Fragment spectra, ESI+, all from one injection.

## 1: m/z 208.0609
LARGE (over 30%): [162.054 [C9H8NO2+ loss of CH2O2] 190.046]
MEDIUM (10 to 30%): [163.064 208.065]
SMALL (up to 10%): [83.081 105.034 109.104 134.062 144.040 147.078 151.043 154.093 155.112 161.011 165.047 171.988 173.099 174.890 179.005 181.039 183.945 184.970 185.983 191.021 191.070 191.106 194.014 195.154]
Annotation: Ion formula C10H10NO4+; adduct and structure open. Observed at 88 s.

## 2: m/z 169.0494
LARGE (over 30%): [126.030 [C6H6O3+•] 141.054 [C7H9O3+ loss of CO] 169.048 [precursor]]
SMALL (up to 10%): [109.028 [C6H5O2+ loss of C2H4O2] 109.099 111.007 [C5H3O3+ loss of C3H6O] 111.034 112.060 124.075 126.983 127.031 133.065 139.043 140.997 151.047 154.026 [C7H6O4+•] 157.046]
Annotation: Likely formula C8H8O4 ([M+H]+, ion C8H9O4+). Observed at 103 s.
Chance of each structure for C8H8O4 [M+H]+: 2,6-Dimethoxyquinone, COC1=CC(=O)C=C(OC)C1=O: 33%; 3-methoxy-5-methylcyclohex-5-ene-1,2,4-trione, COC1C(=O)C(=O)C=C(C)C1=O: 3%; something else: 64%

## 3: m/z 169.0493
LARGE (over 30%): [141.054 [C7H9O3+ loss of CO] 169.049 [precursor]]
MEDIUM (10 to 30%): [109.027 [C6H5O2+ loss of C2H4O2] 126.030 [C6H6O3+•]]
SMALL (up to 10%): [81.025 81.071 84.960 85.027 93.035 110.056 111.008 111.045 111.080 112.046 125.055 126.988 139.005 140.038 140.079 141.031 142.056 143.976 151.040 151.074 152.099 154.024 160.054 163.988]
Annotation: Likely formula C8H8O4 ([M+H]+, ion C8H9O4+). Observed at 106 s.
Chance of each structure for C8H8O4 [M+H]+: 2,6-Dimethoxyquinone, COC1=CC(=O)C=C(OC)C1=O: 10%; (2-hydroxy-4-methoxyphenyl) formate, COc1ccc(OC=O)c(O)c1: 7%; something else: 83%

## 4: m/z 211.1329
LARGE (over 30%): [105.032 149.058 [C9H9O2+ loss of C3H10O]]
MEDIUM (10 to 30%): [99.043 [C5H7O2+ loss of C7H12O] 169.122 [C10H17O2+ loss of C2H2O] 211.130 [precursor]]
SMALL (up to 10%): [77.037 97.076 106.038 124.085 125.058 138.057 146.046 150.062 152.056 162.965 178.996 179.014 181.040 188.978 191.040 193.119 195.062 199.039]
Annotation: Ion formula C12H19O3+; adduct and structure open. Observed at 126 s.

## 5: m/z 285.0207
LARGE (over 30%): [156.011 [C6H6NO2S+ loss of C4H4ClN3] 285.020 [precursor]]
MEDIUM (10 to 30%): [92.048 [C6H6N+ loss of C4H4ClN3O2S] 108.044 [C6H6NO+ loss of C4H4ClN3OS]]
SMALL (up to 10%): [110.059 [C6H8NO+ loss of C4H2ClN3OS] 130.016 [C4H5ClN3+ loss of C6H5NO2S] 157.012 158.009 283.148]
Annotation: [M+H]+, C10H9ClN4O2S, Nc1ccc(S(=O)(=O)Nc2ccc(Cl)nn2)cc1, Sulfachloropyridazine [level 2] The isomer Sulfaclozine (Nc1ccc(S(=O)(=O)Nc2cncc(Cl)n2)cc1) fits about as well. Observed at 154 s.

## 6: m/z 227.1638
LARGE (over 30%): [127.112 [C8H15O+ loss of C5H8O2] 151.111 [C10H15O+ loss of C3H8O2] 209.153 [C13H21O2+ loss of H2O]]
MEDIUM (10 to 30%): [99.046 99.081 [C6H11O+ loss of C7H12O2] 109.102 119.086 [C9H11+ loss of C4H12O3] 123.079 127.075 [C7H11O2+ loss of C6H12O] 149.058 149.131 [C11H17+ loss of C2H6O3] 167.143 [C11H19O+ loss of C2H4O2] 169.123 191.143 [C13H19O+ loss of 2 H2O]]
SMALL (up to 10%): [83.052 125.059 [C7H9O2+ loss of C6H14O] 133.098 135.118 149.097 152.117 153.055 155.107 [C9H15O2+ loss of C4H8O] 159.039 163.151 186.961 210.112 210.155 223.072]
Annotation: Likely formula C13H22O3 ([M+H]+, ion C13H23O3+). Observed at 167 s.

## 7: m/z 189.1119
LARGE (over 30%): [125.096 [C8H13O+ loss of CH2O2 + H2O] 171.101 [C9H15O3+ loss of H2O] 189.111 [precursor]]
MEDIUM (10 to 30%): [83.083 97.100 [C7H13+ loss of C2H4O4]]
SMALL (up to 10%): [79.055 81.069 84.089 87.042 93.070 98.101 99.081 101.056 107.085 [C8H11+ loss of CH6O4] 109.099 117.065 124.959 135.076 139.075 143.104 147.940 153.073 153.092 163.072 170.903 172.113 173.102]
Annotation: Level 2: Azelaic acid | C9H16O4 | [M+H]+ | O=C(O)CCCCCCCC(=O)O. Observed at 177 s.

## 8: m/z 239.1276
LARGE (over 30%): [105.033 [C7H5O+ loss of C6H14O3] 163.075 [C10H11O2+ loss of C3H8O2]]
MEDIUM (10 to 30%): [164.078]
SMALL (up to 10%): [106.036]
Annotation: Likely formula C13H18O4 ([M+H]+, ion C13H19O4+). Class: Benzene and substituted derivatives. Observed at 234 s.
Chance of each structure for C13H18O4 [M+H]+: 1-(2-hydroxypropoxy)propan-2-yl benzoate, CC(O)COCC(C)OC(=O)c1ccccc1: 19%; 1-(1-hydroxypropan-2-yloxy)propan-2-yl benzoate, CC(CO)OCC(C)OC(=O)c1ccccc1: 9%; 2-(2-hydroxypropoxy)propyl benzoate, CC(O)COC(C)COC(=O)c1ccccc1: 8%; 3-(3-hydroxypropoxy)propyl benzoate, O=C(OCCCOCCCO)c1ccccc1: 6%; 2-(1-hydroxypropan-2-yloxy)propyl benzoate, CC(CO)OC(C)COC(=O)c1ccccc1: 4%; something else: 54%

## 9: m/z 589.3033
LARGE (over 30%): [299.136 [C14H21NO6+•] 464.221 [C31H30NO3+ loss of C2H11N3O3] 465.227 [C28H33O6+ loss of C5H8N4] 466.231 [C26H32N3O5+ loss of C7H9NO] 589.303 [precursor]]
MEDIUM (10 to 30%): [261.109 [C13H15N3O3+•] 333.182 [C21H23N3O+•] 346.191 [C22H24N3O+] 348.207 349.198 [C18H27N3O4+•] 392.200 [C28H26NO+ loss of C5H15N3O5] 406.211 [C24H28N3O3+ loss of C9H13NO3] 467.240]
SMALL (up to 10%): [232.129 240.125 255.116 [C20H15+] 287.138 [C16H19N2O3+] 301.153 [C17H21N2O3+] 318.163 331.165 [C18H23N2O4+] 334.190 [C21H24N3O+] 335.198 351.220 393.220 [C29H29O+ loss of C4H12N4O5] 405.202 421.232 [C22H33N2O6+ loss of C11H8N2] 430.663 466.156]
Annotation: Likely formula C33H40N4O6 ([M+H]+, ion C33H41N4O6+). Class: Tetrapyrroles and derivatives. Observed at 238 s.
Chance of each structure for C33H40N4O6 [M+H]+: CC=C1C(=CC2=NC(=Cc3[nH]c(CC4NC(=O)C(CC)=C4C)c(C)c3CCC(=O)O)C(CCC(=O)O)=C2C)NC(=O)C1C (in silico): 12%; something else: 88%

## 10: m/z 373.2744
LARGE (over 30%): [355.263 [C24H35O2+ loss of H2O] 373.274 [precursor]]
MEDIUM (10 to 30%): [147.117 [C11H15+] 159.116 [C12H15+] 356.261 371.256]
SMALL (up to 10%): [81.071 95.084 [C7H11+] 133.104 135.113 149.061 165.127 [C11H17O+] 173.132 [C13H17+] 175.151 191.142 [C13H19O+ loss of C11H18O2] 193.128 199.147 [C15H19+ loss of C9H18O3] 211.155 247.176 297.157 309.271 319.242 [C24H31+ loss of 3 H2O] 337.252 [C24H33O+ loss of 2 H2O] 338.264 339.185 340.176 354.179 355.198]
Annotation: Ion formula C24H37O3+; adduct and structure open. Class: Steroids and steroid derivatives. Observed at 240 s.

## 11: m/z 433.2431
LARGE (over 30%): [227.127 [C12H19O4+] 245.138 [C12H21O5+ loss of C9H16O4] 415.232 [C21H35O8+ loss of H2O]]
MEDIUM (10 to 30%): [125.095 [C8H13O+] 171.101 [C9H15O3+] 189.111 [C9H17O4+] 228.132 397.220 [C21H33O7+ loss of 2 H2O] 416.237]
SMALL (up to 10%): [83.087 97.101 [C7H13+] 134.109 135.079 183.103 190.116 246.142 288.132 398.227 414.297 417.245]
Annotation: Best ion formula, uncertain: C21H37O9+. Observed at 253 s.

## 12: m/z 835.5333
LARGE (over 30%): [429.261 [C26H37O5+]]
MEDIUM (10 to 30%): [427.241 [C33H31+] 430.264 835.543]
SMALL (up to 10%): [97.064 105.071 117.068 160.124 193.102 208.103 227.125 304.833 354.250 411.245 433.218 [C22H34NaO7+] 447.266 [C33H35O+] 451.238 452.221 466.285 491.286 520.213 522.272 523.288 [C28H43O9+] 538.261 627.323 651.704 808.011 832.466]
Annotation: Ion formula C48H76NaO10+; adduct and structure open. Observed at 255 s.

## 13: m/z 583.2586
LARGE (over 30%): [297.124 583.256 [precursor]]
SMALL (up to 10%): [167.072 183.108 [C4H15N4O4+] 194.120 [C6H14F2N5+] 196.101 210.114 [C9H13FN5+] 237.105 238.107 251.118 269.129 279.113 [C14H16FN2O3+] 298.130 300.142 313.118 337.103 343.163 365.134 376.156 449.198 465.162 565.249 580.317 580.370 581.094 581.229 581.295 581.337]
Annotation: Level 4: C28H32F2N8O4 | [M+H]+. Observed at 274 s.

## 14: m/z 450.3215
LARGE (over 30%): [414.300 [C26H40NO3+ loss of 2 H2O] 432.309 [C26H42NO4+ loss of H2O]]
MEDIUM (10 to 30%): [245.139 339.265 413.254 414.259 415.305]
SMALL (up to 10%): [81.069 [C6H9+] 135.044 [C8H7O2+] 147.116 [C11H15+] 159.113 163.115 175.151 187.149 198.122 199.148 [C15H19+] 201.164 [C15H21+] 215.179 [C16H23+] 227.125 243.171 245.076 254.204 257.188 [C18H25O+ loss of C8H19NO4] 321.257 [C24H33+ loss of C2H11NO5] 416.310 431.269 433.308 448.260]
Annotation: [M+H]+ of C26H43NO5: Glycoursodeoxycholic acid, CC(CCC(=O)NCC(=O)O)C1CCC2C3C(O)CC4CC(O)CCC4(C)C3CCC12C, or an isomer much like it. Class: Steroids and steroid derivatives. Observed at 277 s.

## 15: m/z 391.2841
LARGE (over 30%): [373.273 [C24H37O3+ loss of H2O]]
MEDIUM (10 to 30%): [91.055 [C7H7+] 133.100 [C10H13+] 149.132 [C11H17+] 161.131 [C12H17+] 215.185 216.183 233.191 309.261 327.262 328.269 337.247 353.258 355.260 356.269 [C24H36O2+•] 373.233 391.286 [precursor]]
SMALL (up to 10%): [185.125 187.151 199.142 213.176 249.165 308.255 335.087 338.252 354.693 371.272 372.270]
Annotation: Ion formula C24H39O4+; adduct and structure open. Class: Steroids and steroid derivatives. Observed at 280 s.

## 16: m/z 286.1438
LARGE (over 30%): [201.055 [C12H9O3+ from *C(=O)C=CC=Cc1ccc2c(c1)OCO2] 286.144 [precursor]]
MEDIUM (10 to 30%): [135.043 [C8H7O2+ loss of C9H13NO]]
SMALL (up to 10%): [112.074 115.053 [C9H7+ loss of C8H13NO3] 143.048 [C10H7O+ loss of C7H13NO2] 151.099 159.045 171.044 [C11H7O2+ loss of C6H13NO] 173.059 [C11H9O2+ from *C=CC=Cc1ccc2c(c1)OCO2] 202.057]
Annotation: [M+H]+ of Piperine (C17H19NO3); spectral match. C1CCN(C(=O)C=CC=Cc2ccc3c(c2)OCO3)CC1. Observed at 289 s.

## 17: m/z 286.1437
LARGE (over 30%): [201.055 [C12H9O3+ from *C(=O)C=CC=Cc1ccc2c(c1)OCO2] 286.144 [precursor]]
MEDIUM (10 to 30%): [135.043 [C8H7O2+ loss of C9H13NO]]
SMALL (up to 10%): [84.081 [C5H10N+ tetrahydropyridinium (piperidine type)] 112.075 [C6H10NO+ from *C(=O)N1CCCCC1] 115.054 [C9H7+ loss of C8H13NO3] 136.048 143.049 [C10H7O+ loss of C7H13NO2] 144.054 151.096 159.044 [C10H7O2+ loss of C7H13NO] 171.043 [C11H7O2+ loss of C6H13NO] 173.060 202.059]
Annotation: Level 2: Piperine | C17H19NO3 | [M+H]+ | O=C(C=CC=Cc1ccc2c(c1)OCO2)N1CCCCC1. Observed at 289 s.

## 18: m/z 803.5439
LARGE (over 30%): [413.266 [C26H37O4+]]
MEDIUM (10 to 30%): [414.270 803.543 [precursor]]
SMALL (up to 10%): [309.257 355.262 373.275 374.275 391.284 392.288 410.261 415.272 431.275 447.242 605.398 [C33H58NaO8+ loss of C15H18] 605.900 606.402]
Annotation: Ion formula C48H76NaO8+; adduct and structure open. Class: Steroids and steroid derivatives. Observed at 296 s.

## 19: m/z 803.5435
LARGE (over 30%): [413.266 [C26H37O4+]]
MEDIUM (10 to 30%): [414.270 605.396 605.899 803.543 [precursor]]
SMALL (up to 10%): [309.258 355.262 356.267 373.273 374.276 391.284 392.249 392.287 401.254 410.259 415.273 429.231 431.274 447.241 606.401]
Annotation: Ion formula C48H76NaO8+; adduct and structure open. Class: Steroids and steroid derivatives. Observed at 297 s.

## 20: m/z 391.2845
LARGE (over 30%): [309.258 355.263 [C24H35O2+ loss of 2 H2O] 373.274]
MEDIUM (10 to 30%): [145.101 [C11H13+] 310.261 337.252 [C24H33O+ loss of 3 H2O] 356.266 374.277 391.284 [precursor]]
SMALL (up to 10%): [119.084 131.085 133.100 147.117 149.132 [C11H17+] 159.117 161.131 [C12H17+] 173.132 185.133 199.148 [C15H19+ loss of C9H20O4] 201.164 [C15H21+ loss of C9H18O4] 213.164 [C16H21+ loss of C8H18O4] 215.180 [C16H23+ loss of C8H16O4] 227.180 245.154 319.241 [C24H31+ loss of H8O4] 327.268 [C23H35O+ loss of CH2O2 + H2O] 338.257 375.280]
Annotation: [M+H]+ of 12-Ketolithocholic acid (C24H38O4); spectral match. CC(CCC(=O)O)C1CCC2C3CCC4CC(O)CCC4(C)C3CC(=O)C12C. Belongs to Steroids and steroid derivatives. Observed at 297 s.

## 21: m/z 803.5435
LARGE (over 30%): [413.266 [C26H37O4+]]
MEDIUM (10 to 30%): [414.268 803.544 [precursor]]
SMALL (up to 10%): [355.263 391.285 392.286 410.258 415.272 431.277 605.399 [C33H58NaO8+ loss of C15H18] 605.899 606.397]
Annotation: Ion formula C48H76NaO8+; adduct and structure open. Observed at 298 s.

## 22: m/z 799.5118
LARGE (over 30%): [411.250 [C26H35O4+]]
MEDIUM (10 to 30%): [412.254 413.265 [C24H38NaO4+]]
SMALL (up to 10%): [371.258 372.260 389.272 391.282 406.296 414.269 799.515 [precursor]]
Annotation: Ion formula C48H72NaO8+; adduct and structure open. Class: Steroids and steroid derivatives. Observed at 300 s.

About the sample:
Source: Homo sapiens
Instrument: maXis
Study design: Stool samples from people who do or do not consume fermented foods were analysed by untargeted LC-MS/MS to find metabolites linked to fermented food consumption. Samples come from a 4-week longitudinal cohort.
Sample: material: feces
Data set: Danone fermentation study
